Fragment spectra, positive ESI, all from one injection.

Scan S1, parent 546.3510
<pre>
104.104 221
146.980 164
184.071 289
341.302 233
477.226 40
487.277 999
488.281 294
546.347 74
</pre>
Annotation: [M+Na]+ of C26H54NO7P. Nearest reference: LPC 18:0; the fit is partial. Compound class: lysophosphatidylcholine. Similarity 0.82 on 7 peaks. Retention 7.4 min.
Peak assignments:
m/z 146.980 C2H5NaO4P+
m/z 341.302 C21H41O3+
m/z 487.277 C23H45NaO7P+ loss of C3H9N
m/z 546.347 precursor

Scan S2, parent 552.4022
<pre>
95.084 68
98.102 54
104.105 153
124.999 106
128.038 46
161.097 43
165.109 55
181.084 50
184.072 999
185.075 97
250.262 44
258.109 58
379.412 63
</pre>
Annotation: [M+H]+ of LPC 20:0, C28H58NO7P (rule-based lipid annotation). Branching and the place of the chain on the backbone are not determined. Retention 8.1 min.
Peak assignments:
m/z 95.084 C7H11+
m/z 104.105 C5H14NO+
m/z 124.999 C2H6O4P+
m/z 181.084 C10H13O3+
m/z 184.072 C5H15NO4P+

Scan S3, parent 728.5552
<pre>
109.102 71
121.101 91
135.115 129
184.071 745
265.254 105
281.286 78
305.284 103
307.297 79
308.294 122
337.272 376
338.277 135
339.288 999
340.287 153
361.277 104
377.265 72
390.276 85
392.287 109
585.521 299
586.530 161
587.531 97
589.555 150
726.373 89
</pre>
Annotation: Composition C41H79NO7P+; not identified further. Likely class: Glycerophospholipids. (p = 1.00). Retention 7.9 min.
Peak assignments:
m/z 121.101 C9H13+
m/z 135.115 C10H15+
m/z 184.071 C5H15NO4P+
m/z 307.297 C21H39O+
m/z 337.272 C21H37O3+
m/z 339.288 C21H39O3+
m/z 377.265 C23H37O4+
m/z 392.287 C20H43NO4P+
m/z 585.521 C39H69O3+
m/z 586.530 C35H73NO3P+
m/z 587.531 C39H71O3+

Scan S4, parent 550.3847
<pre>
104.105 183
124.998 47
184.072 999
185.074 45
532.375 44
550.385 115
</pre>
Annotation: lysophosphatidylcholine; LPC 20:1; C28H56NO7P; [M+H]+. Retention 7.5 min.
Peak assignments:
m/z 124.998 C2H6O4P+
m/z 184.072 C5H15NO4P+
m/z 532.375 C28H55NO6P+ loss of H2O
m/z 550.385 precursor

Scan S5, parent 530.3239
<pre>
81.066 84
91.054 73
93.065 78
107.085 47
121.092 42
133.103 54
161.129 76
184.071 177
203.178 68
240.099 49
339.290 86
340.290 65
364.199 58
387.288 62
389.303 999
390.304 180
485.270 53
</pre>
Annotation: Composition C27H49NO7P+; not identified further. Likely class: Glycerophospholipids. (p = 0.99). Retention 6.9 min.
Peak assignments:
m/z 91.054 C7H7+
m/z 107.085 C8H11+
m/z 184.071 C5H15NO4P+
m/z 203.178 C15H23+
m/z 387.288 C25H39O3+
m/z 389.303 C25H41O3+

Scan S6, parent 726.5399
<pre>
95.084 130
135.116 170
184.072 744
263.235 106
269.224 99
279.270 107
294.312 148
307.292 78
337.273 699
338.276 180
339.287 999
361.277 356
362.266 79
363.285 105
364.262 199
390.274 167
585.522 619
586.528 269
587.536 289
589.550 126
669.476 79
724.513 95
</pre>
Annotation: Composition C41H77NO7P+; not identified further. (p = 0.99). Retention 8.2 min.
Peak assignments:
m/z 95.084 C7H11+
m/z 135.116 C10H15+
m/z 184.072 C5H15NO4P+
m/z 263.235 C18H31O+
m/z 269.224 C20H29+
m/z 294.312 C20H40N+
m/z 339.287 C21H39O3+
m/z 362.266 C22H36NO3+
m/z 363.285 C23H39O3+
m/z 364.262 C25H34NO+
m/z 585.522 C39H69O3+
m/z 587.536 C39H71O3+
m/z 589.550 C39H73O3+
m/z 669.476 C38H70O7P+ loss of C3H7N

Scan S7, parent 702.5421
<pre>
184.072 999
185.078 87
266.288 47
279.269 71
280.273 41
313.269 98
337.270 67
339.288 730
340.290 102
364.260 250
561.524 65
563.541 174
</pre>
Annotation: Composition C39H77NO7P+; not identified further. Likely class: Glycerophospholipids. (p = 1.00). Retention 7.7 min.
Peak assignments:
m/z 184.072 C5H15NO4P+
m/z 185.078 C9H13O4+
m/z 313.269 C19H37O3+
m/z 337.270 C21H37O3+
m/z 339.288 C21H39O3+

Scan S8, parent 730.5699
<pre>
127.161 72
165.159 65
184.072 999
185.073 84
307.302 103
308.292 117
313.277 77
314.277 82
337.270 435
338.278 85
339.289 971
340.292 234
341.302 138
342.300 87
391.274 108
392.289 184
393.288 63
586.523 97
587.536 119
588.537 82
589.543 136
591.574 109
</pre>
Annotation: Composition C41H81NO7P+; not identified further. Likely class: Glycerophospholipids. (p = 1.00). Retention 7.1 min.
Peak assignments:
m/z 184.072 C5H15NO4P+
m/z 308.292 C20H38NO+
m/z 337.270 C21H37O3+
m/z 338.278 C17H41NO3P+
m/z 341.302 C21H41O3+
m/z 587.536 C39H71O3+

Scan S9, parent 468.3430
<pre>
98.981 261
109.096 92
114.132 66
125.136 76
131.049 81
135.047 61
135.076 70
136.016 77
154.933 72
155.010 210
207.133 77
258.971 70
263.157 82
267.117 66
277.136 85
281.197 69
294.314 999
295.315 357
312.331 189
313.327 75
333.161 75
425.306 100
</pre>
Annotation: Composition C23H51NO6P+; not identified further. (p = 0.92). Retention 7.5 min.
Peak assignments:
m/z 131.049 C9H7O+
m/z 155.010 C3H8O5P+
m/z 294.314 C20H40N+

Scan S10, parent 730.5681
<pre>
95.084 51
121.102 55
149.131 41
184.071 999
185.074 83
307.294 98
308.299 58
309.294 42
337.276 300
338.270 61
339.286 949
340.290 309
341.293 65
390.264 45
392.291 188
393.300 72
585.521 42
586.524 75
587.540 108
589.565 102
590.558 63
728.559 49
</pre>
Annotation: Composition C41H81NO7P+; not identified further. Likely class: Glycerophospholipids. (p = 1.00). Retention 7.7 min.
Peak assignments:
m/z 95.084 C7H11+
m/z 149.131 C11H17+
m/z 184.071 C5H15NO4P+
m/z 337.276 C24H35N+•
m/z 339.286 C21H39O3+
m/z 585.521 C39H69O3+
m/z 586.524 C35H73NO3P+
m/z 589.565 C36H78O3P+
m/z 590.558 C35H77NO3P+

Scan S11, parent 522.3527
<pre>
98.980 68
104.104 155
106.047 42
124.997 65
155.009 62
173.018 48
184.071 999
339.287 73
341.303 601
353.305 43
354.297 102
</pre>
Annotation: Composition C26H53NO7P+; not identified further. Likely class: Glycerophospholipids. (p = 0.99). Retention 7.3 min.
Peak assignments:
m/z 155.009 C3H8O5P+
m/z 173.018 C3H10O6P+
m/z 184.071 C5H15NO4P+
m/z 339.287 C21H39O3+
m/z 341.303 C21H41O3+
m/z 354.297 C21H40NO3+

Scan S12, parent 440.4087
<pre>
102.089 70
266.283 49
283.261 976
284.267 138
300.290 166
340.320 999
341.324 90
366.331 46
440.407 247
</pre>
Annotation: Likely formula C27H53NO3 ([M+H]+, ion C27H54NO3+). Likely class: Fatty Acyls. (p = 0.94). Retention 8.0 min.
Peak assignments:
m/z 266.283 C18H36N+
m/z 283.261 C18H35O2+
m/z 340.320 C21H42NO2+
m/z 440.407 precursor
Chance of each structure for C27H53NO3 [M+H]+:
CCCCCCCCCCCCCCCC(=O)OCCN1C(C)(C)CC(O)CC1(C)C (in silico): 0.21
not listed: 0.79

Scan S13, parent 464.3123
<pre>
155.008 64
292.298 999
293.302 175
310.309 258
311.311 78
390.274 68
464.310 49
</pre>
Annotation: LPE O-18:2, C23H46NO6P, [M+H]+ (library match). Retention 7.0 min.
Peak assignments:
m/z 155.008 C3H8O5P+
m/z 292.298 C20H38N+
m/z 310.309 C20H40NO+
m/z 390.274 C20H41NO4P+ loss of C3H6O2
m/z 464.310 precursor

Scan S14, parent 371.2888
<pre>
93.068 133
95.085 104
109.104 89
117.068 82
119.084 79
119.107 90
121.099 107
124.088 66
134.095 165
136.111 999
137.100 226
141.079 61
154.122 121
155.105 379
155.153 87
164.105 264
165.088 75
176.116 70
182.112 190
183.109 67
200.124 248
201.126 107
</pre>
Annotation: Tentative composition C20H39N2O4+. (p = 0.73). Retention 7.8 min.
Peak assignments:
m/z 95.085 C7H11+
m/z 117.068 C9H9+
m/z 119.084 C9H11+
m/z 119.107 C6H15O2+
m/z 134.095 C9H12N+
m/z 136.111 C9H14N+
m/z 154.122 C9H16NO+
m/z 155.105 C9H15O2+
m/z 155.153 C9H19N2+
m/z 164.105 C10H14NO+

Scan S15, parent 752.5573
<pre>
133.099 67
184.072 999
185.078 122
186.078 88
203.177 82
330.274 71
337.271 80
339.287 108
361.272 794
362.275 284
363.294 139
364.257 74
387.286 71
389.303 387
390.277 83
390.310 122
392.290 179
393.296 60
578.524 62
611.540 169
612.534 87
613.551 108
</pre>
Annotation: Composition C43H79NO7P+; not identified further. Likely class: Glycerophospholipids. (p = 0.99). Retention 8.1 min.
Peak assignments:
m/z 184.072 C5H15NO4P+
m/z 203.177 C15H23+
m/z 337.271 C21H37O3+
m/z 339.287 C21H39O3+
m/z 361.272 C23H37O3+
m/z 364.257 C18H39NO4P+
m/z 387.286 C25H39O3+
m/z 389.303 C25H41O3+
m/z 390.277 C27H36NO+
m/z 613.551 C41H73O3+

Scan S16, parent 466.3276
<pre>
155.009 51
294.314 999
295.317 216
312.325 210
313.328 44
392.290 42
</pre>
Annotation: Composition C23H49NO6P+; not identified further. Likely class: Glycerophospholipids. (p = 1.00). Retention 7.6 min.
Peak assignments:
m/z 155.009 C3H8O5P+
m/z 294.314 C20H40N+
m/z 312.325 C20H42NO+
m/z 392.290 C20H43NO4P+ loss of C3H6O2

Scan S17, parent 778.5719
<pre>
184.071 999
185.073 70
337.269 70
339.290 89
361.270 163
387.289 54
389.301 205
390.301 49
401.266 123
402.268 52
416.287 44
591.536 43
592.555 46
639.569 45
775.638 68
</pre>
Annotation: Likely formula C45H80NO7P ([M+H]+, ion C45H81NO7P+). Likely class: Glycerophospholipids. (p = 0.91). Retention 7.9 min.
Peak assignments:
m/z 184.071 C5H15NO4P+
m/z 337.269 C21H37O3+
m/z 361.270 C23H37O3+
m/z 389.301 C25H41O3+
m/z 401.266 C25H37O4+
m/z 416.287 C22H43NO4P+
m/z 639.569 C43H75O3+

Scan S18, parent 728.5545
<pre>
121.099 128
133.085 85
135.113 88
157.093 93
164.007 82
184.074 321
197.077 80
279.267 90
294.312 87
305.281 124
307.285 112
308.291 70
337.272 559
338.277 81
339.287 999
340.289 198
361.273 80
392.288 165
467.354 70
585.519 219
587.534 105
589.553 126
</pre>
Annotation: Composition C41H79NO7P+; not identified further. Likely class: Glycerophospholipids. (p = 0.98). Retention 7.3 min.
Peak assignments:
m/z 121.099 C9H13+
m/z 184.074 C12H10NO+
m/z 279.267 C19H35O+
m/z 294.312 C20H40N+
m/z 305.281 C21H37O+
m/z 308.291 C20H38NO+
m/z 337.272 C21H37O3+
m/z 339.287 C21H39O3+
m/z 361.273 C23H37O3+
m/z 392.288 C20H43NO4P+
m/z 585.519 C39H69O3+
m/z 587.534 C39H71O3+
m/z 589.553 C39H73O3+

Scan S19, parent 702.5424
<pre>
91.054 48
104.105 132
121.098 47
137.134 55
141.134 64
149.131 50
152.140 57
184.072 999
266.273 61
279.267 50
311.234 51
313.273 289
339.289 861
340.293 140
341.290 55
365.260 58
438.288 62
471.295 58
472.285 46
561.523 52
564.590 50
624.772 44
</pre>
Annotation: Composition C39H77NO7P+; not identified further. Likely class: Glycerophospholipids. (p = 0.96). Retention 7.0 min.
Peak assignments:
m/z 91.054 C7H7+
m/z 104.105 C5H14NO+
m/z 149.131 C11H17+
m/z 184.072 C5H15NO4P+
m/z 279.267 C19H35O+
m/z 339.289 C24H37N+•
m/z 561.523 C37H69O3+

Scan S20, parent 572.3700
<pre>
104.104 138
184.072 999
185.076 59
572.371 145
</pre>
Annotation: [M+H]+ of LPC 22:4, C30H54NO7P; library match, given at the level the spectrum supports. Class: lysophosphatidylcholine. Retention 7.0 min.
Peak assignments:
m/z 184.072 C5H15NO4P+
m/z 572.371 precursor

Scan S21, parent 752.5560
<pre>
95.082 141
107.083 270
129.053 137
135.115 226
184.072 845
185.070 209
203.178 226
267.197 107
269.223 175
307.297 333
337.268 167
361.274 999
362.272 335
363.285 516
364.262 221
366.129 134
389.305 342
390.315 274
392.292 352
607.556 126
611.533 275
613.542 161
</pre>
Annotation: Composition C43H79NO7P+; not identified further. Likely class: Glycerophospholipids. (p = 0.99). Retention 7.1 min.
Peak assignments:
m/z 129.053 C6H9O3+
m/z 135.115 C10H15+
m/z 184.072 C5H15NO4P+
m/z 203.178 C15H23+
m/z 267.197 C19H25N+•
m/z 269.223 C20H29+
m/z 307.297 C21H39O+
m/z 337.268 C21H37O3+
m/z 361.274 C26H35N+•
m/z 363.285 C23H39O3+
m/z 364.262 C25H34NO+
m/z 389.305 C28H39N+•
m/z 390.315 C28H40N+
m/z 611.533 C41H71O3+

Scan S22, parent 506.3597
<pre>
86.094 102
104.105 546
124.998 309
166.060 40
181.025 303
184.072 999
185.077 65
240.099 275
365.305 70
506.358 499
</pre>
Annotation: Composition C26H53NO6P+; not identified further. Likely class: Glycerophospholipids. (p = 1.00). Retention 7.1 min.
Peak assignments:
m/z 104.105 C5H14NO+
m/z 124.998 C2H6O4P+
m/z 181.025 C5H10O5P+
m/z 184.072 C5H15NO4P+
m/z 365.305 C23H41O3+
m/z 506.358 precursor

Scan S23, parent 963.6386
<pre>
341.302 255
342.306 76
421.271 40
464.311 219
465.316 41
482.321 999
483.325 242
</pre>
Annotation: Composition C46H97N2O14P2+; not identified further. (p = 0.95). Retention 7.3 min.
Peak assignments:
m/z 341.302 C21H41O3+

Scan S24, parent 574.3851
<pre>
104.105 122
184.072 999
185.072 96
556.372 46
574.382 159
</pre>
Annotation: Lipid: LPC 22:3 (C30H56NO7P, [M+H]+). Retention 7.3 min.
Peak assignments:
m/z 104.105 C5H14NO+
m/z 184.072 C5H15NO4P+
m/z 556.372 C30H55NO6P+ loss of H2O
m/z 574.382 precursor

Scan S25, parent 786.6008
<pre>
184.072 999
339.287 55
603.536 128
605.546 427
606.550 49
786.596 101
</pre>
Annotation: Level 3: PC 36:2 | C44H84NO8P | [M+H]+. Retention 7.0 min.
Peak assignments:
m/z 184.072 C5H15NO4P+
m/z 339.287 C21H39O3+
m/z 605.546 C39H73O4+
m/z 786.596 precursor

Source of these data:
Sample origin: Homo sapiens
MS platform: maXis
Preparation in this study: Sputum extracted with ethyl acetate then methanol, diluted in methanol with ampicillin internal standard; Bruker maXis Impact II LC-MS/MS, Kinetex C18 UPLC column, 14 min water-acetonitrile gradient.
Clinical group: cystic fibrosis
Extract: ethyl acetate and methanol
Method: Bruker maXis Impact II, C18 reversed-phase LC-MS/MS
Material: sputum
Title: Longitudinal CF Sputum Samples
